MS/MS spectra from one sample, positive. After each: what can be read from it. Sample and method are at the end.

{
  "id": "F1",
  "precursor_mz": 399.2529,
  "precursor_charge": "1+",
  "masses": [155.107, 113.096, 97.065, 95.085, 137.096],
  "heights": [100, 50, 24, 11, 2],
  "ion": ["C9H15O2+", "C7H13O+", "C6H9O+", "C7H11+", ""]
}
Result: Formula only (level 4): ion C25H35O4+; adduct uncertain. RT = 5.1 min

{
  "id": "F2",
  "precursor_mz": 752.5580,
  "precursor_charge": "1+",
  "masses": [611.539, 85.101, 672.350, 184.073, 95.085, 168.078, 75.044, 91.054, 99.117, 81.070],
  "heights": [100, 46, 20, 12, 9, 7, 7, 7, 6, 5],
  "ion": ["C41H71O3+", "C6H13+", "", "C5H15NO4P+", "C7H11+", "C5H15NO3P+", "C3H7O2+", "C7H7+", "C7H15+", "C6H9+"]
}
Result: Ion formula C43H79NO7P+; adduct and structure open. Class: Glycerophospholipids. (p = 0.99). RT = 6.8 min

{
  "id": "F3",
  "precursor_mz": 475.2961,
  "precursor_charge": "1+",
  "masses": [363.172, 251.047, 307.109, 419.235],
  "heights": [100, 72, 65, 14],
  "ion": ["C20H28O4P+", "C12H12O4P+", "C16H20O4P+", "C24H36O4P+ (loss of C4H8)"]
}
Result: C28H44O4P+; most likely C28H43O4P as [M+H]+. No structure assigned. Class: Organic phosphoric acids and derivatives. (p = 0.99). RT = 6.5 min.
Possible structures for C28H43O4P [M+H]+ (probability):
- bis(2,4-ditert-butylphenyl) hydrogen phosphate, CC(C)(C)c1ccc(OP(=O)(O)Oc2ccc(C(C)(C)C)cc2C(C)(C)C)c(C(C)(C)C)c1, p=41%
- other, p=59%

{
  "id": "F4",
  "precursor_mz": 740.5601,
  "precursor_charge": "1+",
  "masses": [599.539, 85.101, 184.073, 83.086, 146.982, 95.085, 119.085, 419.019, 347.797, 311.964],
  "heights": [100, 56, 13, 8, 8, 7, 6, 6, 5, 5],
  "ion": ["C40H71O3+", "C6H13+", "C5H15NO4P+", "C6H11+", "", "C7H11+", "C9H11+", "", "", ""]
}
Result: Ion formula C42H79NO7P+; adduct and structure open. Class: Glycerophospholipids. (p = 0.94). RT = 8.0 min

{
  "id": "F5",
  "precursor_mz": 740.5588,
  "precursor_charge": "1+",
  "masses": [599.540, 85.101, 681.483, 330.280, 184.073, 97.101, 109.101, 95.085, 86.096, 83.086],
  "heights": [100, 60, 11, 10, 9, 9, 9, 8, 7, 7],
  "ion": ["C40H71O3+", "C6H13+", "C39H70O7P+ (loss of C3H9N)", "C22H36NO+", "C5H15NO4P+", "C7H13+", "C8H13+", "C7H11+", "C5H12N+", "C6H11+"]
}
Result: Ion formula C42H79NO7P+; adduct and structure open. Class: Glycerophospholipids. (p = 0.94). RT = 8.1 min

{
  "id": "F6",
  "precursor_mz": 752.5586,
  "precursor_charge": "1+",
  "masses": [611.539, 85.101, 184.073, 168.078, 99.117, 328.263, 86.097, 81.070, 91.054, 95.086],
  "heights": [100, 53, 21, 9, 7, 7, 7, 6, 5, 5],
  "ion": ["C41H71O3+", "C6H13+", "C5H15NO4P+", "C5H15NO3P+", "C7H15+", "C22H34NO+", "C5H12N+", "C6H9+", "C7H7+", "C7H11+"]
}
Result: Ion formula C43H79NO7P+; adduct and structure open. Class: Glycerophospholipids. (p = 0.99). RT = 8.0 min

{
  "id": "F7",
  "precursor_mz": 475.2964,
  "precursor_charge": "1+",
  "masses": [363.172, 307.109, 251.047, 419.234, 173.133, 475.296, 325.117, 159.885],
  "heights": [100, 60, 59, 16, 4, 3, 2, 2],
  "ion": ["C20H28O4P+", "C16H20O4P+", "C12H12O4P+", "C24H36O4P+ (loss of C4H8)", "", "precursor", "", ""]
}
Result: C28H44O4P+; most likely C28H43O4P as [M+H]+. No structure assigned. Class: Organic phosphoric acids and derivatives. (p = 0.99). RT = 6.6 min.
Possible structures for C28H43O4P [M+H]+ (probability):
- bis(2,4-ditert-butylphenyl) hydrogen phosphate, CC(C)(C)c1ccc(OP(=O)(O)Oc2ccc(C(C)(C)C)cc2C(C)(C)C)c(C(C)(C)C)c1, p=41%
- other, p=59%

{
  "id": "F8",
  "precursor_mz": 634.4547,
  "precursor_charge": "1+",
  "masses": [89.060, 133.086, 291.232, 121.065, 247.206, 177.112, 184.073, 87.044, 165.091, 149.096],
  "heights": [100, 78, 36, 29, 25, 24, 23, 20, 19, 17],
  "ion": ["C4H9O2+", "C6H13O3+", "C19H31O2+", "C8H9O+", "C17H27O+", "C8H17O4+", "", "C4H7O2+", "C10H13O2+", "C10H13O+"]
}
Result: Formula C33H60O10, ion [M+NH4]+. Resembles Nonoxynol-9 (CCCCCCCCCc1ccc(OCCOCCOCCOCCOCCOCCOCCOCCOCCO)cc1) but not peak for peak; possibly an isomer. Class: Benzenoids > Phenol ethers. RT = 5.6 min

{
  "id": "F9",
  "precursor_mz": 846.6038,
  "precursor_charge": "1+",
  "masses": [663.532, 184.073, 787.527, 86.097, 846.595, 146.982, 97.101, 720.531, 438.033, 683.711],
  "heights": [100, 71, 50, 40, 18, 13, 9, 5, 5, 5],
  "ion": ["", "", "C44H77NaO8P+ (loss of C3H9N)", "C5H12N+", "precursor", "C2H5NaO4P+", "C7H13+", "", "", ""]
}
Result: Best ion formula, uncertain: C47H86NNaO8P+. RT = 8.1 min

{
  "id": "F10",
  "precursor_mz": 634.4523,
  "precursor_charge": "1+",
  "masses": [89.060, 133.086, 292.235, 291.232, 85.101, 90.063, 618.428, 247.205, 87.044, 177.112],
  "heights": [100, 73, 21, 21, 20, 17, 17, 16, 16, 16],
  "ion": ["C4H9O2+", "C6H13O3+", "", "C19H31O2+", "C6H13+", "", "", "C17H27O+", "C4H7O2+", "C8H17O4+"]
}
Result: Tentative: Nonoxynol-9 (C33H60O10, [M+NH4]+), CCCCCCCCCc1ccc(OCCOCCOCCOCCOCCOCCOCCOCCOCCO)cc1, or a close isomer. Compound class: Benzenoids > Phenol ethers. RT = 5.5 min

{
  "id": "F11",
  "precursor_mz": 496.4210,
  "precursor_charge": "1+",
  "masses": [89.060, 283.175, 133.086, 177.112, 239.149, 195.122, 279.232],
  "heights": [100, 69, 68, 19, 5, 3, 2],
  "ion": ["", "C12H27O7+", "", "", "C10H23O6+", "", ""]
}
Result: C26H58NO7+; most likely C26H54O7 as [M+NH4]+. No structure assigned. Class: Organooxygen compounds. (p = 0.92). RT = 6.7 min.
Possible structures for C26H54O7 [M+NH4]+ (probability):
- 3,6,9,12,15,18-Hexaoxadotriacontan-1-ol, CCCCCCCCCCCCCCOCCOCCOCCOCCOCCOCCO, p=30%
- CCCCCCCCCCCCC(C)OCCOCCOCCOCCOCCOCCO (in silico), p=7%
- other, p=63%

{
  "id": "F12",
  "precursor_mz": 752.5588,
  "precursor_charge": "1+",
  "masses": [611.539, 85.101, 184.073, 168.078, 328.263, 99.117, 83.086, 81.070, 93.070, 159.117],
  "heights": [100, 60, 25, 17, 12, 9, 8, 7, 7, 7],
  "ion": ["C41H71O3+", "C6H13+", "C5H15NO4P+", "C5H15NO3P+", "C22H34NO+", "C7H15+", "C6H11+", "C6H9+", "C7H9+", "C12H15+"]
}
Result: Ion formula C43H79NO7P+; adduct and structure open. Class: Glycerophospholipids. (p = 0.99). RT = 8.1 min

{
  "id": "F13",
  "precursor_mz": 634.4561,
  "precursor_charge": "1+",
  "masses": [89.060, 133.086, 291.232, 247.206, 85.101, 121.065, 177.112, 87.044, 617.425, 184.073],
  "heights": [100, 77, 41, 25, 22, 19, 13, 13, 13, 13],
  "ion": ["C4H9O2+", "C6H13O3+", "C19H31O2+", "C17H27O+", "C6H13+", "C8H9O+", "C8H17O4+", "C4H7O2+", "C33H61O10+ (loss of NH3)", ""]
}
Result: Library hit: Nonoxynol-9; C33H60O10; [M+NH4]+; CCCCCCCCCc1ccc(OCCOCCOCCOCCOCCOCCOCCOCCOCCO)cc1. (Benzenoids / Phenol ethers). RT = 5.4 min

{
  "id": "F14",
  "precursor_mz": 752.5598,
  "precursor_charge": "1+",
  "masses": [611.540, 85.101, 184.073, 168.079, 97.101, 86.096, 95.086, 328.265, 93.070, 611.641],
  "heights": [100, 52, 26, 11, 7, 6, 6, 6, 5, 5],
  "ion": ["C41H71O3+", "C6H13+", "C5H15NO4P+", "C5H15NO3P+", "C7H13+", "C5H12N+", "C7H11+", "C22H34NO+", "C7H9+", ""]
}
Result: Ion formula C43H79NO7P+; adduct and structure open. Class: Glycerophospholipids. (p = 0.99). RT = 7.9 min

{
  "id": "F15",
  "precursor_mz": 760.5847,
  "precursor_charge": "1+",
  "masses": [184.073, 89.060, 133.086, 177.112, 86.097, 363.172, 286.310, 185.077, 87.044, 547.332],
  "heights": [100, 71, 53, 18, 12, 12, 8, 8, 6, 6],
  "ion": ["C5H15NO4P+", "", "", "", "C5H12N+", "C20H28O4P+", "C18H40NO+", "", "C4H7O2+", ""]
}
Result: Fragments are those of a phosphatidylcholine. Mass fits PC 34:1, C42H82NO8P, as [M+H]+. RT = 6.4 min

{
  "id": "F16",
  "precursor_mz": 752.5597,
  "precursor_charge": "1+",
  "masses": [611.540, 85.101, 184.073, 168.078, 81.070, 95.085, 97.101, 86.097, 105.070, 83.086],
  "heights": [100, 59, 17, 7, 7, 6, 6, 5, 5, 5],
  "ion": ["C41H71O3+", "C6H13+", "C5H15NO4P+", "C5H15NO3P+", "C6H9+", "C7H11+", "C7H13+", "C5H12N+", "C8H9+", "C6H11+"]
}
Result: Ion formula C43H79NO7P+; adduct and structure open. Class: Glycerophospholipids. (p = 0.99). RT = 7.7 min

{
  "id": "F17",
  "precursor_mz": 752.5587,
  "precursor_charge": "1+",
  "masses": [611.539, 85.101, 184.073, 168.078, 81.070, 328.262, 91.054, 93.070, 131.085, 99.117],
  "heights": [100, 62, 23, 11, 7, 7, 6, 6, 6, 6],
  "ion": ["C41H71O3+", "C6H13+", "C5H15NO4P+", "C5H15NO3P+", "C6H9+", "C22H34NO+", "C7H7+", "C7H9+", "C10H11+", "C7H15+"]
}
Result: Ion formula C43H79NO7P+; adduct and structure open. Class: Glycerophospholipids. (p = 0.99). RT = 7.4 min

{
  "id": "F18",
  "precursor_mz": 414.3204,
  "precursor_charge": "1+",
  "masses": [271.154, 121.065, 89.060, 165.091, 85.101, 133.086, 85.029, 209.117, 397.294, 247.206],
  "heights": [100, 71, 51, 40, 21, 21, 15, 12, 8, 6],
  "ion": ["C14H23O5+", "C8H9O+", "", "C10H13O2+", "C6H13+", "", "C4H5O2+", "C12H17O3+", "C23H41O5+ (loss of NH3)", ""]
}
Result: Ion formula C23H44NO5+; adduct and structure open. (p = 1.00). RT = 5.5 min

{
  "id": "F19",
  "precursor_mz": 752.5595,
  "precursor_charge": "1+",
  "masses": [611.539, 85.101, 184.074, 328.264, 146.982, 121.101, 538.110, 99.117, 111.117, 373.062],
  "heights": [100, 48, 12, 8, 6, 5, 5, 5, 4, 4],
  "ion": ["C41H71O3+", "C6H13+", "C5H15NO4P+", "C22H34NO+", "", "C9H13+", "", "C7H15+", "C8H15+", ""]
}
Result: Ion formula C43H79NO7P+; adduct and structure open. Class: Glycerophospholipids. (p = 0.99). RT = 6.7 min

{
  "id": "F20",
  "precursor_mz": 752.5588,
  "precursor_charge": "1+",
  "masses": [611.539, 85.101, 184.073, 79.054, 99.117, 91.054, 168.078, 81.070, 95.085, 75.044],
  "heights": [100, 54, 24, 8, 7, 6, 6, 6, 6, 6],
  "ion": ["C41H71O3+", "C6H13+", "C5H15NO4P+", "C6H7+", "C7H15+", "C7H7+", "C5H15NO3P+", "C6H9+", "C7H11+", "C3H7O2+"]
}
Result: Ion formula C43H79NO7P+; adduct and structure open. Class: Glycerophospholipids. (p = 0.99). RT = 7.2 min

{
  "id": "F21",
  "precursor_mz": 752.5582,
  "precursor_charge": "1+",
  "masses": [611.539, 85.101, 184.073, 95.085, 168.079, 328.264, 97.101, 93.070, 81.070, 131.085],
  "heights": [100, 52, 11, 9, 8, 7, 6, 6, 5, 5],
  "ion": ["C41H71O3+", "C6H13+", "C5H15NO4P+", "C7H11+", "C5H15NO3P+", "C22H34NO+", "C7H13+", "C7H9+", "C6H9+", "C10H11+"]
}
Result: Ion formula C43H79NO7P+; adduct and structure open. Class: Glycerophospholipids. (p = 0.99). RT = 7.6 min

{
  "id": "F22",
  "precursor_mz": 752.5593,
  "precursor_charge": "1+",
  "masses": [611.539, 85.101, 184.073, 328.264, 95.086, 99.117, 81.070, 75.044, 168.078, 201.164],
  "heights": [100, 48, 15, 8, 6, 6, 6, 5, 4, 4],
  "ion": ["C41H71O3+", "C6H13+", "C5H15NO4P+", "C22H34NO+", "C7H11+", "C7H15+", "C6H9+", "C3H7O2+", "C5H15NO3P+", "C15H21+"]
}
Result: Ion formula C43H79NO7P+; adduct and structure open. Class: Glycerophospholipids. (p = 0.99). RT = 7.1 min

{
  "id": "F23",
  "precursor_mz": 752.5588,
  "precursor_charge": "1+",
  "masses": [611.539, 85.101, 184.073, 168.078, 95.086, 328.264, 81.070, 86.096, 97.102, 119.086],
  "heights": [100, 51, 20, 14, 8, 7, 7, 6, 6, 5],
  "ion": ["C41H71O3+", "C6H13+", "C5H15NO4P+", "C5H15NO3P+", "C7H11+", "C22H34NO+", "C6H9+", "C5H12N+", "C7H13+", "C9H11+"]
}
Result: Ion formula C43H79NO7P+; adduct and structure open. Class: Glycerophospholipids. (p = 0.99). RT = 8.2 min

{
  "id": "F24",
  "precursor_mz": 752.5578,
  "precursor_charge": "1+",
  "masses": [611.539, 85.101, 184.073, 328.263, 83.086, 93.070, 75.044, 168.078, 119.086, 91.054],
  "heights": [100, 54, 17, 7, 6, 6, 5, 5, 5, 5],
  "ion": ["C41H71O3+", "C6H13+", "C5H15NO4P+", "C22H34NO+", "C6H11+", "C7H9+", "C3H7O2+", "C5H15NO3P+", "C9H11+", "C7H7+"]
}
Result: Ion formula C43H79NO7P+; adduct and structure open. Class: Glycerophospholipids. (p = 0.99). RT = 7.3 min

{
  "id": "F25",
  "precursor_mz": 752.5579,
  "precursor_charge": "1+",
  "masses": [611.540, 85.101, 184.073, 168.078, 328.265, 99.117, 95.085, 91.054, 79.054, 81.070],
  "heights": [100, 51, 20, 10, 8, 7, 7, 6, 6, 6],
  "ion": ["C41H71O3+", "C6H13+", "C5H15NO4P+", "C5H15NO3P+", "C22H34NO+", "C7H15+", "C7H11+", "C7H7+", "C6H7+", "C6H9+"]
}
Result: Ion formula C43H79NO7P+; adduct and structure open. Class: Glycerophospholipids. (p = 0.99). RT = 7.8 min

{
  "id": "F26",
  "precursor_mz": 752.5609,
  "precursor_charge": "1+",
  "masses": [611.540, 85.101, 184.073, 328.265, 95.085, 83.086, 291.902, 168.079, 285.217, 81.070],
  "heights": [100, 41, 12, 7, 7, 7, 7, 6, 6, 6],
  "ion": ["C41H71O3+", "C6H13+", "C5H15NO4P+", "", "C7H11+", "C6H11+", "", "C5H15NO3P+", "", "C6H9+"]
}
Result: Ion formula C43H79NO7P+; adduct and structure open. Class: Glycerophospholipids. (p = 0.99). RT = 6.6 min

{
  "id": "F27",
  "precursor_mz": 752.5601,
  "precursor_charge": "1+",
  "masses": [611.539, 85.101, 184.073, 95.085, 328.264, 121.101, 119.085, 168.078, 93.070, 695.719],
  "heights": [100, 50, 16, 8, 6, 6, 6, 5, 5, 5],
  "ion": ["C41H71O3+", "C6H13+", "C5H15NO4P+", "C7H11+", "C22H34NO+", "C9H13+", "C9H11+", "C5H15NO3P+", "C7H9+", ""]
}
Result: Ion formula C43H79NO7P+; adduct and structure open. Class: Glycerophospholipids. (p = 0.99). RT = 6.8 min

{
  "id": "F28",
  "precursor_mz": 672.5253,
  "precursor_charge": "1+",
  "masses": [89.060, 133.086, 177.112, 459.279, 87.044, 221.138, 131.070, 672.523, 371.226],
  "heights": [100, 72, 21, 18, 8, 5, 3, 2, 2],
  "ion": ["C4H9O2+", "C6H13O3+", "C8H17O4+", "C20H43O11+", "C4H7O2+", "C10H21O5+", "", "precursor", ""]
}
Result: C34H74NO11+; most likely C34H70O11 as [M+NH4]+. No structure assigned. Class: Organooxygen compounds. (p = 0.93). RT = 6.5 min.
Possible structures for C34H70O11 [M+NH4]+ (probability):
- CCCCCCCCCCCCCCOCCOCCOCCOCCOCCOCCOCCOCCOCCOCCO, p=28%
- CCCCCCCCCCCCC(C)OCCOCCOCCOCCOCCOCCOCCOCCOCCOCCO (in silico), p=5%
- other, p=67%

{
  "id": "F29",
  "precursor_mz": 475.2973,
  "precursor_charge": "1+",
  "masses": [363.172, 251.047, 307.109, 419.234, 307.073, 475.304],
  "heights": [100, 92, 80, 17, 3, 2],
  "ion": ["C20H28O4P+", "C12H12O4P+", "C16H20O4P+", "C24H36O4P+ (loss of C4H8)", "", ""]
}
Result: C28H44O4P+; most likely C28H43O4P as [M+H]+. No structure assigned. Class: Organic phosphoric acids and derivatives. (p = 0.99). RT = 6.3 min.
Possible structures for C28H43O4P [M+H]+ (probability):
- bis(2,4-ditert-butylphenyl) hydrogen phosphate, CC(C)(C)c1ccc(OP(=O)(O)Oc2ccc(C(C)(C)C)cc2C(C)(C)C)c(C(C)(C)C)c1, p=41%
- other, p=59%

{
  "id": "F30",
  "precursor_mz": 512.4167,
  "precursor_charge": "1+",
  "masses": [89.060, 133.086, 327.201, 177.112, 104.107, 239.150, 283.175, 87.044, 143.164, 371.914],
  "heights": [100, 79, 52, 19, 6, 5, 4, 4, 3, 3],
  "ion": ["C4H9O2+", "C6H13O3+", "C14H31O8+", "C8H17O4+", "", "C10H23O6+", "C12H27O7+", "", "", ""]
}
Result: C26H58NO8+; most likely C26H54O8 as [M+NH4]+. No structure assigned. Class: Organooxygen compounds. (p = 0.96). RT = 5.6 min.
Possible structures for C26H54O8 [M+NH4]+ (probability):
- Dodecylheptaglycol, CCCCCCCCCCCCOCCOCCOCCOCCOCCOCCOCCO, p=30%
- CCCCCCCCCCC(C)OCCOCCOCCOCCOCCOCCOCCO (in silico), p=5%
- other, p=65%

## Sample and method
Organism: Tunicata
Instrument: Q Exactive
Preparation in this study: Frozen tunicate tissue extracted with dichloromethane-methanol (2:1); reverse phase C18 LC, ESI positive, Q Exactive.
Material: tunicate tissue
Extract: dichloromethane-methanol (2:1)
Strain: Didemnum sp 006 RSA SPN Brightorangecrust
Method: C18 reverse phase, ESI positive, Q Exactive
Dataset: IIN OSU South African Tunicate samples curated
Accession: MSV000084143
